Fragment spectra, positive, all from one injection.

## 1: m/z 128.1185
m/z 59.0607 / 84 C2H7N2+ loss of C4H7N, 70.0652 / 603 C4H8N+ loss of C2H6N2, 85.0761 / 292 C4H9N2+ loss of C2H5N, 111.0918 / 999 C6H11N2+ loss of NH3, 128.1183 / 130 precursor
ID: The ion is C6H14N3+. Retention time: 579 s.
Structure candidates for C6H13N3 [M+H]+, most likely first: 2-(2-methyl-4,5-dihydroimidazol-1-yl)ethanamine, CC1=NCCN1CCN (0.10); other (0.90)

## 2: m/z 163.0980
m/z 54.0342 / 906 C3H4N+, 81.0448 / 747 C4H5N2+ loss of C4H6N2, 82.0526 / 718, 95.0604 / 107 C5H7N2+ loss of C3H4N2, 97.0761 / 59 C5H9N2+ loss of C3H2N2, 122.0714 / 999 C6H8N3+ loss of C2H3N, 123.0792 / 356 C6H9N3+•, 136.0871 / 190 C7H10N3+ loss of HCN, 140.0820 / 77, 163.0979 / 498 precursor
ID: The ion is C8H11N4+. Retention time: 579 s.

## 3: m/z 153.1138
m/z 54.0342 / 33, 58.0655 / 26, 59.0607 / 50 C2H7N2+ loss of C5H6N2, 68.0496 / 84 C4H6N+ loss of C3H7N3, 69.0448 / 73 C3H5N2+ loss of C4H8N2, 70.0652 / 272 C4H8N+ loss of C3H5N3, 71.0605 / 125 C3H7N2+ loss of C4H6N2, 72.0808 / 26, 83.0602 / 28, 84.0557 / 21, 85.0761 / 202 C4H9N2+ loss of C3H4N2, 95.0604 / 206 C5H7N2+ loss of C2H6N2, 97.0763 / 22, 109.0763 / 55 C6H9N2+ loss of CH4N2, 110.0714 / 418 C5H8N3+ loss of C2H5N, 111.0796 / 204, 111.0917 / 283 C6H11N2+ loss of CH2N2, 112.0870 / 999 C5H10N3+ loss of C2H3N, 126.1025 / 36, 136.0871 / 300 C7H10N3+ loss of NH3, 153.1135 / 521 precursor
ID: The ion is C7H13N4+. Retention time: 580 s.

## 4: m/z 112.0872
m/z 54.0342 / 29 C3H4N+ loss of C2H6N2, 56.0498 / 27 C3H6N+ loss of C2H4N2, 58.0654 / 10 C3H8N+ loss of C2H2N2, 59.0606 / 12 C2H7N2+ loss of C3H3N, 68.0496 / 31 C4H6N+ loss of CH4N2, 69.0448 / 9 C3H5N2+ loss of C2H5N, 69.0699 / 6, 70.0652 / 171 C4H8N+ loss of CH2N2, 71.0604 / 152 C3H7N2+ loss of C2H3N, 81.0449 / 8 C4H5N2+ loss of CH5N, 83.0604 / 31 C4H7N2+ loss of CH3N, 84.0558 / 8 C3H6N3+ loss of C2H4, 85.0761 / 78 C4H9N2+ loss of HCN, 95.0604 / 82 C5H7N2+ loss of NH3, 96.0809 / 5, 97.0632 / 12, 97.0763 / 7, 112.0871 / 999 precursor
ID: The ion is C5H10N3+. Retention time: 580 s.

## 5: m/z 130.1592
m/z 55.0545 / 20 C4H7+ loss of C4H13N, 57.0702 / 87 C4H9+ loss of C4H11N, 59.0607 / 42, 60.0446 / 14, 60.0640 / 10, 70.0653 / 20, 71.0604 / 10, 72.0443 / 8, 72.0808 / 155 C4H10N+ loss of C4H10, 74.0237 / 56, 74.0965 / 97 C4H12N+ loss of C4H8, 84.0809 / 25, 85.0761 / 57, 86.0965 / 19 C5H12N+ loss of C3H8, 87.0041 / 22, 87.0918 / 12, 88.1122 / 416 C5H14N+ loss of C3H6, 112.0504 / 39, 112.0866 / 9, 113.0710 / 15, 113.1075 / 17, 130.1592 / 999 precursor
ID: The ion is C8H20N+. Likely class: Organonitrogen compounds. Retention time: 579 s.

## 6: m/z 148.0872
m/z 64.9274 / 18, 66.0340 / 253 C4H4N+ loss of C4H6N2, 67.0292 / 205 C3H3N2+ loss of C5H7N, 80.0495 / 46 C5H6N+ loss of C3H4N2, 105.0700 / 89, 107.0605 / 694 C6H7N2+ loss of C2H3N, 108.0682 / 37, 121.0761 / 30 C7H9N2+ loss of HCN, 123.9648 / 15, 125.0713 / 60, 148.0871 / 999 precursor
ID: The ion is C8H10N3+. Retention time: 579 s.

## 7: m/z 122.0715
m/z 54.0342 / 151 C3H4N+ loss of C3H4N2, 56.0497 / 10, 68.0496 / 19 C4H6N+ loss of C2H2N2, 80.0496 / 8, 81.0448 / 364 C4H5N2+ loss of C2H3N, 82.0526 / 70, 95.0604 / 105 C5H7N2+ loss of HCN, 105.0448 / 18 C6H5N2+ loss of NH3, 105.0699 / 24, 122.0714 / 999 precursor
ID: The ion is C6H8N3+. Retention time: 579 s.

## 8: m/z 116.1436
m/z 56.0497 / 11, 57.0702 / 12, 58.0653 / 13, 60.0445 / 9, 70.0652 / 43, 71.0856 / 10, 72.0808 / 38 C4H10N+ loss of C3H8, 74.0964 / 460 C4H12N+ loss of C3H6, 75.0553 / 13, 81.0699 / 26, 98.0965 / 167, 100.1121 / 10, 116.1435 / 999 precursor
ID: Ion C7H18N+, likely [M+H]+ of C7H17N; structure open. Likely class: Organonitrogen compounds. Retention time: 578 s.
Structure candidates for C7H17N [M+H]+, most likely first: N,N-diethylpropan-2-amine, CCN(CC)C(C)C (0.10); CCCN(CC)CC (0.06); other (0.84)

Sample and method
Organism or sample type: Mus musculus
Instrument: Q Exactive
Dataset: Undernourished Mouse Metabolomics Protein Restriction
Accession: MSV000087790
